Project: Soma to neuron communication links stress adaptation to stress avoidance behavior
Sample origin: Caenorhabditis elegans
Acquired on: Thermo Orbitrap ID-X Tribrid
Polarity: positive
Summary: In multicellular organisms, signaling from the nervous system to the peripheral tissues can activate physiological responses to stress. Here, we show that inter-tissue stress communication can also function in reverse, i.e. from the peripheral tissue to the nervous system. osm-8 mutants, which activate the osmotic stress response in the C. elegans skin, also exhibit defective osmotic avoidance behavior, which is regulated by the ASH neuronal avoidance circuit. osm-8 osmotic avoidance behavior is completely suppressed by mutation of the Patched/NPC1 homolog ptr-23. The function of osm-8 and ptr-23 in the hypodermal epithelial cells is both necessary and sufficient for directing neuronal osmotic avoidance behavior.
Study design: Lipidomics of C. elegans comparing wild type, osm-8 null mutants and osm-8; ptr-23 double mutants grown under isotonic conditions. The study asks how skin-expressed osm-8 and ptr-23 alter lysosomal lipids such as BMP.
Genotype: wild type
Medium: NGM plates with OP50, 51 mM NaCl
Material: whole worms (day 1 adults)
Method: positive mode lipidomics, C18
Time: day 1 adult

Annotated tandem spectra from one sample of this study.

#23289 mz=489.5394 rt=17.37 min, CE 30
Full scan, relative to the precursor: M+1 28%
(57.0698,48) C4H9+; (59.0603,35); (69.0698,42) C5H9+; (71.0854,49) C5H11+; (83.0854,49) C6H11+; (85.1011,40) C6H13+; (88.1118,30); (97.1007,100) C7H13+; (111.1167,54) C8H15+; (162.9922,15); (212.2234,16)
Assignment: Level 4: C35H69+.

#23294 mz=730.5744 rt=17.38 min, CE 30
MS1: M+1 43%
(81.0699,15) C6H9+; (216.2107,12); (241.9581,11); (293.9249,10); (294.3138,13); (339.2890,100) C21H39O3+; (392.2944,14) C27H38NO+
Assignment: Ion formula C41H81NO7P+; adduct and structure open. (p = 1.00)

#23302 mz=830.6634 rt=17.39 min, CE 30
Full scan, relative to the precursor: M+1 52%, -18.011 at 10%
(124.9995,1); (184.0732,100) C5H15NO4P+
Assignment: Ion formula C47H93NO8P+; adduct and structure open. Likely class: Glycerophospholipids. (p = 1.00)

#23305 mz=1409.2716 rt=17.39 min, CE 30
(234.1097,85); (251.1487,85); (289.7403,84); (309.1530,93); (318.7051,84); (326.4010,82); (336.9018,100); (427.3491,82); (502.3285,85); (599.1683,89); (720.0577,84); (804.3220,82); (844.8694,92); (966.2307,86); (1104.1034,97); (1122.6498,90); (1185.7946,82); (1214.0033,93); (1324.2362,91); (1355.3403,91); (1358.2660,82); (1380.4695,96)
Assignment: No confident match or formula.

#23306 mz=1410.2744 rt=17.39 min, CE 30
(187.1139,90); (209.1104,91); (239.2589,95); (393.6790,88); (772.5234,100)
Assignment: No annotation.

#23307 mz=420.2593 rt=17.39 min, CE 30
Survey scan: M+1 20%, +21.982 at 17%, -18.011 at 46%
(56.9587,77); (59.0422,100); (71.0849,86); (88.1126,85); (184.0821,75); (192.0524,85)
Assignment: No confident match or formula.

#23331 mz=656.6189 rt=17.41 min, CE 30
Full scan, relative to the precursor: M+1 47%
(70.9568,5); (81.0698,3); (83.0853,3); (88.1120,3); (95.0853,4); (97.1010,4) C7H13+; (109.1010,3); (236.2369,7) C16H30N+; (238.2526,7) C16H32N+; (250.2528,31) C17H32N+; (251.2359,13) C17H31O+; (254.2477,15) C16H32NO+; (256.2632,3); (268.2633,74) C17H34NO+; (272.2588,6) C16H34NO2+; (286.2737,28) C17H36NO2+; (304.2853,4); (370.3681,6) C23H48NO2+; (602.5894,6); (620.5975,27) C40H78NO3+ loss of 2 H2O; (638.6078,100) C40H80NO4+ loss of H2O; (639.6116,8)
Assignment: [M+H]+ of Cer 40:0;O4, C40H81NO5. (p = 0.94)

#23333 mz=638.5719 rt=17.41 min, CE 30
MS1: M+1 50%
(88.1117,22); (95.0860,19) C7H11+; (97.1018,15) C7H13+; (163.1484,17) C12H19+; (242.2882,13); (268.2641,16); (337.2725,70) C21H37O3+; (341.3069,97) C24H39N+•; (368.9702,14); (603.5328,100) C39H71O4+ loss of H2O + NH3; (604.5358,25)
Assignment: Ion formula C39H76NO5+; adduct and structure open. (p = 1.00)

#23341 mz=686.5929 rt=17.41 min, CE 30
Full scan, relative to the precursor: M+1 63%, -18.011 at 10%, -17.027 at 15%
(81.0337,44) C5H5O+; (111.0444,100) C6H7O2+; (129.0540,72) C6H9O3+; (222.8652,37); (223.1319,40) C13H19O3+; (351.3700,41); (385.2942,87) C22H41O5+; (413.3243,45) C24H45O5+; (580.4026,37)
Assignment: Ion C40H80NO7+, likely [M+NH4]+ of C40H76O7; structure open. (p = 0.94).
Structure candidates for C40H76O7 [M+NH4]+, most likely first: CCCCCCCCCCCCCCCCCC(=O)OCC(OC(=O)CCCCCCCCCCCCCCC)C1OCC(O)C1O (in silico) 0.05; CCCCCCCCCCCCCCCCCC(=O)OC1C(O)COC1C(CO)OC(=O)CCCCCCCCCCCCCCC 0.05; CCCCCCCCCCCCCCCCCC(=O)OC(COC(=O)CCCCCCCCCCCCCCC)C1OCC(O)C1O (in silico) 0.05; CCCCCCCCCCCCCCCCCC(=O)OCC(O)C1OCC(OC(=O)CCCCCCCCCCCCCCC)C1O 0.04; CCCCCCCCCCCCCCCCCC(=O)OC(CO)C1OCC(O)C1OC(=O)CCCCCCCCCCCCCCC 0.04; other 0.77

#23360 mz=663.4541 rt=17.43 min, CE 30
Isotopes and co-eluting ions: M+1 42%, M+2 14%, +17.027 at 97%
(180.2197,3); (356.7595,4); (383.1429,5); (439.2019,27) C26H32O4P+; (495.2652,100) C30H40O4P+ loss of C12H24; (496.2656,6); (551.3285,49) C34H48O4P+ loss of C8H16; (607.3910,20) C38H56O4P+ loss of C4H8
Assignment: Neutral formula C42H63O4P ([M+H]+); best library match Tris(2,4-di-tert-butylphenyl)phosphate, SMILES P(=O)(Oc1ccc(C(C)(C)C)cc1C(C)(C)C)(Oc1ccc(C(C)(C)C)cc1C(C)(C)C)Oc1ccc(C(C)(C)C)cc1C(C)(C)C.

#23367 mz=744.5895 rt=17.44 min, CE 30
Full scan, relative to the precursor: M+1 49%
(81.0698,5) C6H9+; (83.0854,5) C6H11+; (93.0697,2); (95.0853,6) C7H11+; (97.0645,2); (97.1009,4); (107.0850,2); (109.1009,4) C8H13+; (111.1167,3); (121.1009,4); (123.1166,2); (135.1166,4) C10H15+; (149.1325,2); (279.2681,2); (294.3146,7) C20H40N+; (307.2986,4); (325.2729,1); (339.2894,3); (353.3048,100) C22H41O3+; (354.3084,5); (392.2924,19) C20H43NO4P+; (603.5702,2)
Assignment: Ion formula C42H83NO7P+; adduct and structure open. Likely class: Glycerophospholipids. (p = 1.00)

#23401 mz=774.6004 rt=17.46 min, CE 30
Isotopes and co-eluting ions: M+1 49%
(83.0855,4) C6H11+; (85.1012,3); (88.1122,1); (95.0853,11) C7H11+; (97.1012,4); (109.1010,6) C8H13+; (111.1167,2); (121.1016,4); (123.1174,4); (135.1170,4); (137.1328,3); (149.1326,3); (151.1477,2); (184.0736,13) C5H15NO4P+; (251.2377,2); (294.2807,4); (309.3158,2); (325.2754,1); (383.3523,3); (520.4632,2); (633.5820,100) C41H77O4+ loss of C2H8NO4P; (634.5858,13)
Assignment: Ion formula C43H85NO8P+; adduct and structure open. Likely class: Glycerophospholipids. (p = 1.00)

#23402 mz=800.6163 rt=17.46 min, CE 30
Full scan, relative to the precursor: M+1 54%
(85.1012,3); (93.0697,1); (95.0854,10) C7H11+; (97.1010,4); (107.0854,1); (109.1010,7) C8H13+; (111.1168,2); (121.1007,2); (123.1167,5) C9H15+; (133.1012,1); (135.1167,1); (137.1323,3); (161.1325,1); (184.0733,22) C5H15NO4P+; (245.2264,2); (263.2373,4) C18H31O+; (306.2792,4) C20H36NO+; (323.3303,1); (337.2724,2); (397.3673,3); (659.5975,100) C43H79O4+ loss of C2H8NO4P; (660.6019,11)
Assignment: Ion formula C45H87NO8P+; adduct and structure open. Likely class: Glycerophospholipids. (p = 1.00)

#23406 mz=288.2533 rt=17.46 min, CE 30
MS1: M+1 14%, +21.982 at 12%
(73.0874,9); (81.8760,9); (88.0757,47) C4H10NO+; (105.8608,8); (106.0860,100) C4H12NO2+ loss of C12H22O; (227.1994,21) C14H27O2+ loss of C2H7NO; (288.2538,16) precursor
Assignment: Lauryl diethanolamide, CCCCCCCCCCCC(=O)N(CCO)CCO or a close isomer (C16H33NO3, [M+H]+). (p = 0.98).
Structure candidates for C16H33NO3 [M+H]+, most likely first: Lauryl diethanolamide, CCCCCCCCCCCC(=O)N(CCO)CCO 0.16; other 0.84

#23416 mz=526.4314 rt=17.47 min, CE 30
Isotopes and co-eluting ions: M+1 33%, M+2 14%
(88.1118,16); (89.0596,100); (97.1015,13) C7H13+; (100.0778,12); (100.8794,12); (133.0854,98); (147.8644,12); (177.1129,31); (327.2015,17) C14H31O8+ loss of C13H29N; (499.5859,12)
Assignment: Ion C27H60NO8+, likely [M+NH4]+ of C27H56O8; structure open. (p = 0.95).
Structure candidates for C27H56O8 [M+NH4]+, most likely first: CCCCCCCCCCCCCOCCOCCOCCOCCOCCOCCOCCO 0.19; CCCCCCCCCCCC(C)OCCOCCOCCOCCOCCOCCOCCO (in silico) 0.10; other 0.71

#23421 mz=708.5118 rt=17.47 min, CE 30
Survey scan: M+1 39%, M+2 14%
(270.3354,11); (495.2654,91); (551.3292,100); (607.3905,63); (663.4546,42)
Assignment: Not annotated.

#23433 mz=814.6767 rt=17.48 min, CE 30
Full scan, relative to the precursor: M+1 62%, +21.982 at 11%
(95.0855,2); (97.1014,1); (109.1009,2); (121.1006,2); (123.1167,1); (135.1171,1); (184.0732,17) C9H12O4+•; (233.2269,1); (238.2528,18) C16H32N+; (250.2529,100) C17H32N+; (251.2580,3); (252.2677,1); (268.2631,9) C17H34NO+; (366.3731,1); (384.3832,3); (604.6038,7); (616.6027,23) C41H78NO2+ loss of C6H14O7; (617.6038,2); (618.6193,5); (634.6132,8) C41H80NO3+ loss of C6H12O6; (796.6598,1)
Assignment: [M+H]+ of HexCer 41:1;O3, C47H91NO9. (p = 0.97)

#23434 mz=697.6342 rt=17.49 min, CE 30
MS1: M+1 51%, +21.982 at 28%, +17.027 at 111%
(83.0490,22) C5H7O+; (83.0853,1); (85.0646,13) C5H9O+; (85.1010,2); (95.0489,11) C6H7O+; (97.1011,3); (111.1166,4); (113.0595,100) C6H9O2+; (114.0629,1); (125.1323,1); (173.0807,37) C8H13O4+
Assignment: Formula C43H84O6 ([M+H]+), rings plus double bonds: 2. No structure assigned.

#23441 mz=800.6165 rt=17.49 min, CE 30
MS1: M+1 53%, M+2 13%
(85.1011,1); (86.0964,2); (95.0856,3); (97.1013,1); (109.1014,2); (123.1166,1); (125.0002,2); (184.0732,100) C5H15NO4P+; (185.0766,9); (263.2391,1); (659.6021,3); (660.6015,7); (661.6038,31); (720.6229,2)
Assignment: Ion formula C45H87NO8P+; adduct and structure open. Likely class: Glycerophospholipids. (p = 0.99)

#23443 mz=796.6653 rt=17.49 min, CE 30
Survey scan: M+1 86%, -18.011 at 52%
(84.0462,2); (100.1122,2); (121.1011,2); (184.0743,5); (236.2373,2); (238.2533,15) C16H32N+; (250.2249,2); (250.2528,100) C17H32N+; (251.2577,4); (252.2690,3); (268.2639,5) C17H34NO+; (340.1024,2); (353.3875,2); (384.3838,2); (408.3832,2); (604.6090,4); (613.6870,2); (616.6016,18) C41H78NO2+ loss of C6H12O6; (618.6195,9); (634.6099,3); (791.7107,2)
Assignment: Ion C47H90NO8+, likely [M+H]+ of C47H89NO8; structure open. (p = 0.99)
